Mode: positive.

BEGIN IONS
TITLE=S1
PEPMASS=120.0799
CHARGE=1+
50.0014 100 C3N+ (C5H10 lost)
51.0088 100
52.0121 29
61.9975 34
63.0070 3
65.0185 13
66.0210 12
77.0171 11
END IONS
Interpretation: Ion formula C8H10N+; adduct and structure open. Retention 69 s.

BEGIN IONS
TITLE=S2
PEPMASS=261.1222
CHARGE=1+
50.0140 7
58.0614 9
65.0380 22 C5H5+
66.0344 8 C4H4N+
68.0488 100 C4H6N+
69.0553 23
70.0274 7 C3H4NO+
70.0636 5 C4H8N+
70.0967 10
70.9969 3
77.0371 47 C6H5+
78.0415 4
79.0522 9
86.0614 25 C4H8NO+
91.0513 22 C2H7N2O2+
97.0325 5
102.0411 3
103.0541 44 C8H7+
105.0415 5
108.0498 5
120.0751 10
140.0501 4
END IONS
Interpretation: C14H17N2O3+; most likely C14H16N2O3 as [M+H]+. No structure assigned. Class: Carboxylic acids and derivatives. Retention 66 s.
Possible structures for C14H16N2O3 [M+H]+ (probability): cyclo(Phe-4-Hyp), O=C1C(Cc2ccccc2)N=C(O)C2CC(O)CN12: 0.33; cyclo(-L-Phe-D-6-Hyp), O=C1C(Cc2ccccc2)N=C(O)C2(O)CCCN12: 0.07; CC12CCC(=O)N1C(Cc1ccccc1)C(=O)N2O: 0.06; O=C1NC(Cc2ccccc2)C(=O)N2CCC(O)C12: 0.05; something else: 0.49

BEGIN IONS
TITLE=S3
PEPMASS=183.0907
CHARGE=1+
50.0172 24
51.0222 59 C4H3+
56.0110 8
62.0133 17
63.0215 48 C5H3+
64.0273 12
65.0379 36 C5H5+
66.0388 6
74.0153 4
75.0231 8
77.0372 37 C6H5+
86.0155 6
87.0221 10
88.0142 9
88.0290 40
89.0370 100 C7H5+ (C5H6N2 lost)
90.0457 16
101.0371 6 C8H5+ (C4H6N2 lost)
102.0280 9
102.0465 4
113.0359 20
114.0468 19
115.0532 36 C9H7+ (C3H4N2 lost)
116.0533 18
127.0535 5 C10H7+ (C2H4N2 lost)
128.0611 17
129.0532 3
139.0404 12
140.0503 14 C10H6N+ (C2H5N lost)
141.0494 12
141.0876 7
154.0659 5 C11H8N+ (CH3N lost)
166.0551 9
167.0674 8
168.0614 12
181.0744 6
END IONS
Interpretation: C12H11N2+; most likely C12H10N2 as [M+H]+. No structure assigned. Retention 74 s.

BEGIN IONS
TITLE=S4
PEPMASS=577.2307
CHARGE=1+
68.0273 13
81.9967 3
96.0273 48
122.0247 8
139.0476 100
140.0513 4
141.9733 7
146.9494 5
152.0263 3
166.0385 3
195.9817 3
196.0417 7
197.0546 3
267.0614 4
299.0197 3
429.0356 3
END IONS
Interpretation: No confident match or formula. Retention 67 s.

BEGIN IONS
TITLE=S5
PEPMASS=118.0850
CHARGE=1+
55.9334 13
57.0609 13
58.0640 100 C3H8N+ (C2H4O2 lost)
62.9819 14
89.0382 29
END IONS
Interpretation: Ion formula C5H12NO2+; adduct and structure open. Retention 51 s.

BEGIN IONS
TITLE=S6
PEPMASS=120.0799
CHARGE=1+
50.0020 32 C3N+ (C5H10 lost)
51.0086 100
63.0042 11
65.0209 6
73.9930 5
END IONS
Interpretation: Ion formula C8H10N+; adduct and structure open. Retention 69 s.

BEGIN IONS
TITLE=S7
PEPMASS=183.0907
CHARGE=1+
51.0221 49 C4H3+
54.0337 6 C3H4N+
55.0550 10 C4H7+
58.0273 7
62.0133 29
63.0219 85 C5H3+
65.0395 43 C5H5+
71.0584 14
74.0154 16
75.0227 32
77.0379 32 C6H5+
86.0153 20
87.0194 24
88.0296 41
89.0386 100 C7H5+ (C5H6N2 lost)
90.0489 13
91.0385 14
99.0214 15
113.0387 25 C9H5+ (C3H6N2 lost)
114.0294 6
114.0415 9
115.0537 32 C9H7+ (C3H4N2 lost)
116.0457 10
126.0383 7
127.0505 57
128.0533 20
140.0478 33 C10H6N+ (C2H5N lost)
END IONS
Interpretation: C12H11N2+; most likely C12H10N2 as [M+H]+. No structure assigned. Retention 75 s.

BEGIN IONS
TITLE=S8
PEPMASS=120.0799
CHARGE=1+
50.0010 33 C3N+ (C5H10 lost)
50.0463 9
51.0086 100
61.9987 7
63.0041 23
65.0231 13
89.0132 5
END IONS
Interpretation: Ion formula C8H10N+; adduct and structure open. Retention 64 s.

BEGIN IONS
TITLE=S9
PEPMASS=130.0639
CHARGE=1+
50.0147 17
51.0221 100 C4H3+ (C5H5N lost)
55.9340 5
62.0157 3
75.0211 9
77.0367 18 C6H5+ phenyl
102.0446 3
END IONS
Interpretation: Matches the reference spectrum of Quinoline. Formula C9H7N, ion [M+H]+, structure c1ccc2ncccc2c1. Compound class: Organoheterocyclic compounds > Quinolines and derivatives. Retention 52 s.

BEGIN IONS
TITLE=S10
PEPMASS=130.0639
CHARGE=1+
50.0143 25
51.0226 100 C4H3+ (C5H5N lost)
52.0252 6
63.0213 12 C5H3+ (C4H5N lost)
74.0133 8
END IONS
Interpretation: Level 3: C9H7N | [M+H]+ | Quinoline or isomer | c1ccc2ncccc2c1. Class: Organoheterocyclic compounds / Quinolines and derivatives. Retention 78 s.

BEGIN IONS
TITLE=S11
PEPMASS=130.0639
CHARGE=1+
50.0139 20
51.0224 100 C4H3+ (C5H5N lost)
52.0249 3
62.0147 12
63.0235 4 C5H3+ (C4H5N lost)
74.0141 6
86.0140 5
END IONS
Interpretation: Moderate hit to Quinoline, c1ccc2ncccc2c1; C9H7N as [M+H]+. The formula is firmer than the structure. Compound class: Organoheterocyclic compounds > Quinolines and derivatives. Retention 78 s.

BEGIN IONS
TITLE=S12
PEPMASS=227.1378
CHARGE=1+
53.0395 6 C4H5+
54.0336 4
58.0673 14
65.0361 8
68.0489 100 C4H6N+
69.0519 4
69.0680 14
70.0643 13 C4H8N+
72.0426 6 C3H6NO+
77.0371 14 C6H5+
83.9436 7
86.0579 12
94.0657 11 C6H8N+
108.0649 6 C3H10NO3+
129.8613 5
END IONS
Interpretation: C11H19N2O3+; most likely C11H18N2O3 as [M+H]+. No structure assigned. Class: Carboxylic acids and derivatives. Retention 58 s.
Possible structures for C11H18N2O3 [M+H]+ (probability): cyclo(L-Leu-L-4-Hyp), CC(C)CC1NC(=O)C2CC(O)CN2C1=O: 0.08; CC(C)CC1NC(=O)C2C(O)CCN2C1=O: 0.04; something else: 0.88

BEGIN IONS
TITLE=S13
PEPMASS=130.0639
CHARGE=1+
50.0139 22
51.0221 100 C4H3+ (C5H5N lost)
52.0272 11
65.0354 5
74.0131 18
75.0177 5
77.0372 13 C6H5+ (C3H3N lost)
END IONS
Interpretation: Ion formula C9H8N+; adduct and structure open. Class: Quinolines and derivatives. Retention 53 s.

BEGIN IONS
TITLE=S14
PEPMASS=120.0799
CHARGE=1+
50.0013 69 C3N+ (C5H10 lost)
51.0090 100
52.0135 9
61.9970 11
63.0054 5
65.0212 5
66.0230 5
73.9951 10
77.0138 3
END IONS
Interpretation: Ion formula C8H10N+; adduct and structure open. Retention 64 s.

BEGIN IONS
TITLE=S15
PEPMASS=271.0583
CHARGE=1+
53.0399 7 C4H5+
55.0168 4 C3H3O+
63.0209 14
65.0378 100 C5H5+
67.0169 26 C4H3O+
68.9958 12 C3HO2+
69.0329 20 C4H5O+
75.0233 13
77.0375 10 C6H5+
78.0376 5
79.0527 5
89.0366 9
91.0164 8
91.0544 36 C7H7+
107.0470 12
115.0515 28
116.0569 13
117.0663 4
119.0443 3
126.0433 5
127.0494 5
129.0609 5
139.0560 8
140.0602 3
152.0567 4
END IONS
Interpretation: Ion formula C15H11O5+; adduct and structure open. Retention 75 s.

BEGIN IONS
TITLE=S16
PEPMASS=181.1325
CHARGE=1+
55.9330 19
56.0481 90 C3H6N+
66.0339 14 C4H4N+
67.0406 37
68.0480 100 C4H6N+
69.0548 14
77.0372 6 C6H5+
END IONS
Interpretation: C10H17N2O+; most likely C10H16N2O as [M+H]+. No structure assigned. Retention 62 s.
Possible structures for C10H16N2O [M+H]+ (probability): C#CCN1CC(C)C(=NO)CC1C: 0.20; 5-piperidin-3-yloxy-1,2-dihydropyridine, C1=CC(OC2CCCNC2)=CNC1: 0.07; 3-ethyl-5-methyl-4-pyrrolidin-2-yl-1,2-oxazole, CCc1noc(C)c1C1CCCN1: 0.05; something else: 0.68

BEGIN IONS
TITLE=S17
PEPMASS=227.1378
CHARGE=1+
56.0474 9
57.0220 4
58.0653 19 C3H8N+
60.0491 12
68.0489 100 C4H6N+
69.0533 19
70.0644 6 C4H8N+
78.0339 7 C5H4N+
86.0577 10
106.8967 4
198.0373 6
END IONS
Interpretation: C11H19N2O3+; most likely C11H18N2O3 as [M+H]+. No structure assigned. Retention 61 s.
Possible structures for C11H18N2O3 [M+H]+ (probability): CC(C)CC1NC(=O)C2C(O)CCN2C1=O: 0.10; cyclo(L-Leu-L-4-Hyp), CC(C)CC1NC(=O)C2CC(O)CN2C1=O: 0.09; CCC(C)C1NC(=O)C2C(O)CCN2C1=O: 0.06; CCC(C)C1NC(=O)C2CC(O)CN2C1=O: 0.04; something else: 0.71

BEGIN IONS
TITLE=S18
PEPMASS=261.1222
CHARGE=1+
51.0190 7
53.0369 10 C4H5+
56.0481 3
58.0268 8
58.0645 16 C3H8N+
65.0380 12 C5H5+
65.9613 4
66.0399 5
68.0488 100 C4H6N+
69.0455 9 C3H5N2+
77.0373 46 C6H5+
78.0439 9
80.0559 11
86.0588 27 C4H8NO+
90.0461 6
91.0541 47 C7H7+
92.0569 13
93.0680 14 C7H9+
95.0637 5
97.0426 14
103.0523 37 C8H7+
105.0441 12 C6H5N2+
109.0707 10
118.0633 5 C8H8N+
119.0687 7 C5H11O3+
120.0784 9
126.0377 4
164.0515 6
188.0471 4
END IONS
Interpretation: C14H17N2O3+; most likely C14H16N2O3 as [M+H]+. No structure assigned. Class: Carboxylic acids and derivatives. Retention 70 s.
Possible structures for C14H16N2O3 [M+H]+ (probability): cyclo(Phe-4-Hyp), O=C1C(Cc2ccccc2)N=C(O)C2CC(O)CN12: 0.33; cyclo(-L-Phe-D-6-Hyp), O=C1C(Cc2ccccc2)N=C(O)C2(O)CCCN12: 0.07; CC12CCC(=O)N1C(Cc1ccccc1)C(=O)N2O: 0.06; O=C1NC(Cc2ccccc2)C(=O)N2CCC(O)C12: 0.05; something else: 0.49

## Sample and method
Organism or sample type: Antarctic bacteria
Instrument: Agilent QTOF
Title: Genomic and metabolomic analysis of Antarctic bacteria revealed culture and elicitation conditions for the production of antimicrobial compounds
